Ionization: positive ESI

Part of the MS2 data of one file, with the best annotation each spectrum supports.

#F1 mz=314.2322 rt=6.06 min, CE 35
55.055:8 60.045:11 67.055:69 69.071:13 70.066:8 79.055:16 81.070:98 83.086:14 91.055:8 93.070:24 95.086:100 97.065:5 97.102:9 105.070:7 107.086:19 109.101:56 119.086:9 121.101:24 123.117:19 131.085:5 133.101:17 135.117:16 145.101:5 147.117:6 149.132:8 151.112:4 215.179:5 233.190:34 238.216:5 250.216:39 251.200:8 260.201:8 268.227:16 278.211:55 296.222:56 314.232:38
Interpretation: Ion formula C17H32NO4+; adduct and structure open.
Peak formulas, by exact mass: m/z 314.232 precursor | m/z 296.222 C17H30NO3+ (H2O lost) | m/z 278.211 C17H28NO2+ (2 H2O lost) | m/z 268.227 C16H30NO2+ (CH2O2 lost) | m/z 260.201 C17H26NO+ (3 H2O lost) | m/z 251.200 C16H27O2+ (CH5NO2 lost) | m/z 250.216 C16H28NO+ (CH2O2 + H2O lost) | m/z 238.216 C15H28NO+ (C2H4O3 lost) | m/z 233.190 C16H25O+ (CH7NO3 lost) | m/z 215.179 C16H23+ (CH9NO4 lost) | m/z 151.112 C10H15O+ | m/z 149.132 C11H17+ | m/z 147.117 C11H15+ | m/z 145.101 C11H13+ | m/z 135.117 C10H15+ | m/z 133.101 C10H13+ | m/z 131.085 C10H11+ | m/z 123.117 C9H15+ | m/z 121.101 C9H13+ | m/z 119.086 C9H11+ | m/z 109.101 C8H13+ | m/z 107.086 C8H11+ | m/z 105.070 C8H9+ | m/z 97.102 C7H13+ | m/z 97.065 C6H9O+ | m/z 95.086 C7H11+ | m/z 93.070 C7H9+ | m/z 91.055 C7H7+ | m/z 83.086 C6H11+ | m/z 81.070 C6H9+ | m/z 79.055 C6H7+ | m/z 70.066 C4H8N+ | m/z 69.071 C5H9+ | m/z 67.055 C5H7+ | m/z 60.045 C2H6NO+ | m/z 55.055 C4H7+

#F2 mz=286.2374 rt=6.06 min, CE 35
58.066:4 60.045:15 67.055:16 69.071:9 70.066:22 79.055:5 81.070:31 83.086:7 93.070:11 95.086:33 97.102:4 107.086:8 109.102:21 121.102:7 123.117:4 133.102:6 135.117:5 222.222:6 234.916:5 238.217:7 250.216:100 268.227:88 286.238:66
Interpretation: Ion formula C16H32NO3+; adduct and structure open.
Peak formulas, by exact mass: m/z 286.238 precursor | m/z 268.227 C16H30NO2+ (H2O lost) | m/z 250.216 C16H28NO+ (2 H2O lost) | m/z 238.217 C15H28NO+ (CH4O2 lost) | m/z 222.222 C15H28N+ (CH2O2 + H2O lost) | m/z 135.117 C10H15+ | m/z 133.102 C10H13+ | m/z 123.117 C9H15+ | m/z 121.102 C9H13+ | m/z 109.102 C8H13+ | m/z 107.086 C8H11+ | m/z 97.102 C7H13+ | m/z 95.086 C7H11+ | m/z 93.070 C7H9+ | m/z 83.086 C6H11+ | m/z 81.070 C6H9+ | m/z 79.055 C6H7+ | m/z 70.066 C4H8N+ | m/z 69.071 C5H9+ | m/z 67.055 C5H7+ | m/z 60.045 C2H6NO+ | m/z 58.066 C3H8N+

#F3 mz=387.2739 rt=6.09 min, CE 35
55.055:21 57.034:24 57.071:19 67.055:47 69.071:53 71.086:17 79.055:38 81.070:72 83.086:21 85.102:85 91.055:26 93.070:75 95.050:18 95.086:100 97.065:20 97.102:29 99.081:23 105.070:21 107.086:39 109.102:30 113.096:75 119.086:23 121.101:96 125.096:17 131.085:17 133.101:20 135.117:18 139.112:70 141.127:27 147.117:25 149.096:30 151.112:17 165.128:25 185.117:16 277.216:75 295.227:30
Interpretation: Ion formula C21H39O6+; adduct and structure open.
Peak formulas, by exact mass: m/z 295.227 C18H31O3+ (C3H8O3 lost) | m/z 277.216 C18H29O2+ | m/z 185.117 C10H17O3+ | m/z 165.128 C11H17O+ | m/z 151.112 C10H15O+ | m/z 149.096 C10H13O+ | m/z 147.117 C11H15+ | m/z 141.127 C9H17O+ | m/z 139.112 C9H15O+ | m/z 135.117 C10H15+ | m/z 133.101 C10H13+ | m/z 131.085 C10H11+ | m/z 125.096 C8H13O+ | m/z 121.101 C9H13+ | m/z 119.086 C9H11+ | m/z 113.096 C7H13O+ | m/z 109.102 C8H13+ | m/z 107.086 C8H11+ | m/z 105.070 C8H9+ | m/z 99.081 C6H11O+ | m/z 97.102 C7H13+ | m/z 97.065 C6H9O+ | m/z 95.086 C7H11+ | m/z 95.050 C6H7O+ | m/z 93.070 C7H9+ | m/z 91.055 C7H7+ | m/z 85.102 C6H13+ | m/z 83.086 C6H11+ | m/z 81.070 C6H9+ | m/z 79.055 C6H7+ | m/z 71.086 C5H11+ | m/z 69.071 C5H9+ | m/z 67.055 C5H7+ | m/z 57.071 C4H9+ | m/z 57.034 C3H5O+ | m/z 55.055 C4H7+

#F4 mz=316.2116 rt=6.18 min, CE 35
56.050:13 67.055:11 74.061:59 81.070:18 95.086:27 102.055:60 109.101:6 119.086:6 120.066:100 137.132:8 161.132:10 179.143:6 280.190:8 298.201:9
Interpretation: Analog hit: 3-hydroxylauroyl homoserine | CCCCCCCCCC(O)CC(=O)NC(CCO)C(=O)O | [M+H]+ | delta -2.0157 | -H2. Ion C16H30NO5+, neutral C16H29NO5. Reads as two fewer hydrogens (one more ring or double bond).
Peak formulas, by exact mass: m/z 298.201 C16H28NO4+ (H2O lost) | m/z 280.190 C16H26NO3+ (2 H2O lost) | m/z 179.143 C12H19O+ | m/z 161.132 C12H17+ | m/z 120.066 C4H10NO3+ | m/z 119.086 C9H11+ | m/z 109.101 C8H13+ | m/z 102.055 C4H8NO2+ | m/z 95.086 C7H11+ | m/z 81.070 C6H9+ | m/z 74.061 C3H8NO+ | m/z 67.055 C5H7+ | m/z 56.050 C3H6N+

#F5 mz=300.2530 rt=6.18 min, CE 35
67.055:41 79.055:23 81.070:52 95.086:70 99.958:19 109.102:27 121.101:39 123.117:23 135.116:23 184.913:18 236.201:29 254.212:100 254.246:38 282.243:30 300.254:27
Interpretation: C17H34NO3+; most likely C17H33NO3 as [M+H]+. No structure assigned.
Peak formulas, by exact mass: m/z 300.254 precursor | m/z 282.243 C17H32NO2+ (H2O lost) | m/z 254.212 C15H28NO2+ (C2H6O lost) | m/z 236.201 C15H26NO+ (C2H8O2 lost) | m/z 135.116 C10H15+ | m/z 123.117 C9H15+ | m/z 121.101 C9H13+ | m/z 109.102 C8H13+ | m/z 95.086 C7H11+ | m/z 81.070 C6H9+ | m/z 79.055 C6H7+ | m/z 67.055 C5H7+

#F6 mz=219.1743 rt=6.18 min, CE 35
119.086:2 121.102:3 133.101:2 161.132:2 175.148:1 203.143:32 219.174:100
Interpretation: Ion formula C15H23O+; adduct and structure open.
Peak formulas, by exact mass: m/z 219.174 precursor | m/z 203.143 C14H19O+ (CH4 lost) | m/z 175.148 C13H19+ (C2H4O lost) | m/z 161.132 C12H17+ (C3H6O lost) | m/z 133.101 C10H13+ (C5H10O lost) | m/z 121.102 C9H13+ (C6H10O lost) | m/z 119.086 C9H11+

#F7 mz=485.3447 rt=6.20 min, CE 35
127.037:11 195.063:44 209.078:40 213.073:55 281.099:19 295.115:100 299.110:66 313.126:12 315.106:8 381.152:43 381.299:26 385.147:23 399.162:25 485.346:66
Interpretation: Not annotated.

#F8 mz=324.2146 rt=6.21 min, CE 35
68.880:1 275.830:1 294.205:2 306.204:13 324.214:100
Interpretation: Ion formula C16H31NNaO4+; adduct and structure open.
Peak formulas, by exact mass: m/z 324.214 precursor | m/z 306.204 C16H29NNaO3+ (H2O lost) | m/z 294.205 C15H29NNaO3+ (CH2O lost)

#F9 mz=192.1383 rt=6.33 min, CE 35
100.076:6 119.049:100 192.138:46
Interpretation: [M+H]+ of DEET (C12H17NO); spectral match. CCN(CC)C(=O)c1cccc(C)c1.
Peak formulas, by exact mass: m/z 192.138 precursor | m/z 119.049 C8H7O+ from *C(=O)c1cccc(C)c1 | m/z 100.076 C5H10NO+ from *C(=O)N(CC)CC

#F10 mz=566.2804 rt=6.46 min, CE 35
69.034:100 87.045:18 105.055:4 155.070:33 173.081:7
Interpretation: C25H44NO13+; most likely C25H40O13 as [M+NH4]+. No structure assigned. Class: Carboxylic acids and derivatives.
Ranked candidates for C25H40O13 [M+NH4]+: COC(=O)CC(C)OC(=O)CC(C)OC(=O)CC(C)OC(=O)CC(C)OC(=O)CC(C)OC(=O)CC(C)O (in silico) (20%) | something else (80%)
Peak formulas, by exact mass: m/z 173.081 C8H13O4+ | m/z 155.070 C8H11O3+ | m/z 105.055 C4H9O3+ | m/z 87.045 C4H7O2+ | m/z 69.034 C4H5O+

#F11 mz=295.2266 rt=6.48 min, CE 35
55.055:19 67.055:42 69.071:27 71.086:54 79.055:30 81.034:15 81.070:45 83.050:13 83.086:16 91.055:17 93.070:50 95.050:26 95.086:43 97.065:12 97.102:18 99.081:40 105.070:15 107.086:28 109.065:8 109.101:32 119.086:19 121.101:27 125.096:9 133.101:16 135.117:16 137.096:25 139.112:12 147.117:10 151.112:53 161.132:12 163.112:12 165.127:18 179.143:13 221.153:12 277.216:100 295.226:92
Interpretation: C18H31O3+; most likely C18H30O3 as [M+H]+. No structure assigned.
Peak formulas, by exact mass: m/z 295.226 precursor | m/z 277.216 C18H29O2+ (H2O lost) | m/z 221.153 C14H21O2+ (C4H10O lost) | m/z 179.143 C12H19O+ | m/z 165.127 C11H17O+ | m/z 163.112 C11H15O+ | m/z 161.132 C12H17+ | m/z 151.112 C10H15O+ | m/z 147.117 C11H15+ | m/z 139.112 C9H15O+ | m/z 137.096 C9H13O+ | m/z 135.117 C10H15+ | m/z 133.101 C10H13+ | m/z 125.096 C8H13O+ | m/z 121.101 C9H13+ | m/z 119.086 C9H11+ | m/z 109.101 C8H13+ | m/z 109.065 C7H9O+ | m/z 107.086 C8H11+ | m/z 105.070 C8H9+ | m/z 99.081 C6H11O+ | m/z 97.102 C7H13+ | m/z 97.065 C6H9O+ | m/z 95.086 C7H11+ | m/z 95.050 C6H7O+ | m/z 93.070 C7H9+ | m/z 91.055 C7H7+ | m/z 83.086 C6H11+ | m/z 83.050 C5H7O+ | m/z 81.070 C6H9+ | m/z 81.034 C5H5O+ | m/z 79.055 C6H7+ | m/z 71.086 C5H11+ | m/z 69.071 C5H9+ | m/z 67.055 C5H7+ | m/z 55.055 C4H7+

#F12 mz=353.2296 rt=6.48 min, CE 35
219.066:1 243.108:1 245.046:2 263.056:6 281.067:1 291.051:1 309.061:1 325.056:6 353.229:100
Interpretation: Unassigned.

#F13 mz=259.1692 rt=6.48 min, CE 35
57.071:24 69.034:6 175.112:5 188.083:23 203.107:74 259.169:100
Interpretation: Ion formula C17H23O2+; adduct and structure open.
Peak formulas, by exact mass: m/z 259.169 precursor | m/z 203.107 C13H15O2+ (C4H8 lost) | m/z 188.083 C12H12O2+• | m/z 175.112 C12H15O+ (C5H8O lost) | m/z 69.034 C4H5O+ | m/z 57.071 C4H9+

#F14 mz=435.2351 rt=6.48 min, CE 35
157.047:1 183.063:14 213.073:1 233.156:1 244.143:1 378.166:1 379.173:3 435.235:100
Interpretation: Ion formula C22H36NaO7+; adduct and structure open.
Peak formulas, by exact mass: m/z 435.235 precursor | m/z 379.173 C18H28NaO7+ (C4H8 lost) | m/z 213.073 C8H14NaO5+ | m/z 183.063 C7H12NaO4+ | m/z 157.047 C5H10NaO4+

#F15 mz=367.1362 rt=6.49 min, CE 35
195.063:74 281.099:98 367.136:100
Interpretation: Ion formula C16H24NaO8+; adduct and structure open.
Peak formulas, by exact mass: m/z 367.136 precursor | m/z 281.099 C12H18NaO6+ (C4H6O2 lost) | m/z 195.063 C8H12NaO4+

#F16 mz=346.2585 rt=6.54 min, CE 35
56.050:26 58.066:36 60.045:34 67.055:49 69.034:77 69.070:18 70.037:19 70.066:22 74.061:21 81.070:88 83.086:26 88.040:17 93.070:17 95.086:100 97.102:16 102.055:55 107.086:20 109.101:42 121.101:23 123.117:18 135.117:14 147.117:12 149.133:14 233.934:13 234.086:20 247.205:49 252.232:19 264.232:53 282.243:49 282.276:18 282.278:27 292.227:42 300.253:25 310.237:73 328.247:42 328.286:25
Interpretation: C18H36NO5+; most likely C18H35NO5 as [M+H]+. No structure assigned.
Peak formulas, by exact mass: m/z 300.253 C17H34NO3+ (CH2O2 lost) | m/z 292.227 C18H30NO2+ (3 H2O lost) | m/z 282.243 C17H32NO2+ (CH2O2 + H2O lost) | m/z 264.232 C17H30NO+ (CH6O4 lost) | m/z 252.232 C16H30NO+ (C2H6O4 lost) | m/z 247.205 C17H27O+ (CH9NO4 lost) | m/z 149.133 C11H17+ | m/z 147.117 C11H15+ | m/z 135.117 C10H15+ | m/z 123.117 C9H15+ | m/z 121.101 C9H13+ | m/z 109.101 C8H13+ | m/z 107.086 C8H11+ | m/z 102.055 C4H8NO2+ | m/z 97.102 C7H13+ | m/z 95.086 C7H11+ | m/z 93.070 C7H9+ | m/z 88.040 C3H6NO2+ | m/z 83.086 C6H11+ | m/z 81.070 C6H9+ | m/z 74.061 C3H8NO+ | m/z 70.066 C4H8N+ | m/z 69.070 C5H9+ | m/z 69.034 C4H5O+ | m/z 67.055 C5H7+ | m/z 60.045 C2H6NO+ | m/z 58.066 C3H8N+ | m/z 56.050 C3H6N+

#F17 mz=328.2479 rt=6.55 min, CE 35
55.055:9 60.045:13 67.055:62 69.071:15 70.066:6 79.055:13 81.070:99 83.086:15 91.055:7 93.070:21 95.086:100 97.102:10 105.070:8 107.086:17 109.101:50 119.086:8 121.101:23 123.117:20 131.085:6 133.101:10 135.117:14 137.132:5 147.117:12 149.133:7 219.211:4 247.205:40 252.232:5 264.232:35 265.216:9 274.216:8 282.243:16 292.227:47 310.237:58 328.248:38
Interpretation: Ion formula C18H34NO4+; adduct and structure open. May be an in-source fragment of F16.
Peak formulas, by exact mass: m/z 328.248 precursor | m/z 310.237 C18H32NO3+ (H2O lost) | m/z 292.227 C18H30NO2+ (2 H2O lost) | m/z 282.243 C17H32NO2+ (CH2O2 lost) | m/z 274.216 C18H28NO+ (3 H2O lost) | m/z 265.216 C17H29O2+ (CH5NO2 lost) | m/z 264.232 C17H30NO+ (CH2O2 + H2O lost) | m/z 252.232 C16H30NO+ (C2H4O3 lost) | m/z 247.205 C17H27O+ (CH7NO3 lost) | m/z 219.211 C16H27+ | m/z 149.133 C11H17+ | m/z 147.117 C11H15+ | m/z 137.132 C10H17+ | m/z 135.117 C10H15+ | m/z 133.101 C10H13+ | m/z 131.085 C10H11+ | m/z 123.117 C9H15+ | m/z 121.101 C9H13+ | m/z 119.086 C9H11+ | m/z 109.101 C8H13+ | m/z 107.086 C8H11+ | m/z 105.070 C8H9+ | m/z 97.102 C7H13+ | m/z 95.086 C7H11+ | m/z 93.070 C7H9+ | m/z 91.055 C7H7+ | m/z 83.086 C6H11+ | m/z 81.070 C6H9+ | m/z 79.055 C6H7+ | m/z 70.066 C4H8N+ | m/z 69.071 C5H9+ | m/z 67.055 C5H7+ | m/z 60.045 C2H6NO+ | m/z 55.055 C4H7+

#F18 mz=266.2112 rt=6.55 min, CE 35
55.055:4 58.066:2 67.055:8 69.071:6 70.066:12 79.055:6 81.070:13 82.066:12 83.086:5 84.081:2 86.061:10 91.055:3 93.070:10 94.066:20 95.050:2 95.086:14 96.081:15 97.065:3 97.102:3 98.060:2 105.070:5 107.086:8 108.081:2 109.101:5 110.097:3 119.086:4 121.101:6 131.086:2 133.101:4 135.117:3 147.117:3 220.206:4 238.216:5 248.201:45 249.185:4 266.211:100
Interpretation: Ion formula C16H28NO2+; adduct and structure open.
Peak formulas, by exact mass: m/z 266.211 precursor | m/z 249.185 C16H25O2+ (NH3 lost) | m/z 248.201 C16H26NO+ (H2O lost) | m/z 238.216 C15H28NO+ (CO lost) | m/z 220.206 C15H26N+ (CH2O2 lost) | m/z 147.117 C11H15+ | m/z 135.117 C10H15+ | m/z 133.101 C10H13+ | m/z 131.086 C10H11+ | m/z 121.101 C9H13+ | m/z 119.086 C9H11+ | m/z 110.097 C7H12N+ | m/z 109.101 C8H13+ | m/z 108.081 C7H10N+ | m/z 107.086 C8H11+ | m/z 105.070 C8H9+ | m/z 98.060 C5H8NO+ | m/z 97.102 C7H13+ | m/z 97.065 C6H9O+ | m/z 96.081 C6H10N+ | m/z 95.086 C7H11+ | m/z 95.050 C6H7O+ | m/z 94.066 C6H8N+ | m/z 93.070 C7H9+ | m/z 91.055 C7H7+ | m/z 86.061 C4H8NO+ | m/z 84.081 C5H10N+ | m/z 83.086 C6H11+ | m/z 82.066 C5H8N+ | m/z 81.070 C6H9+ | m/z 79.055 C6H7+ | m/z 70.066 C4H8N+ | m/z 69.071 C5H9+ | m/z 67.055 C5H7+ | m/z 58.066 C3H8N+ | m/z 55.055 C4H7+
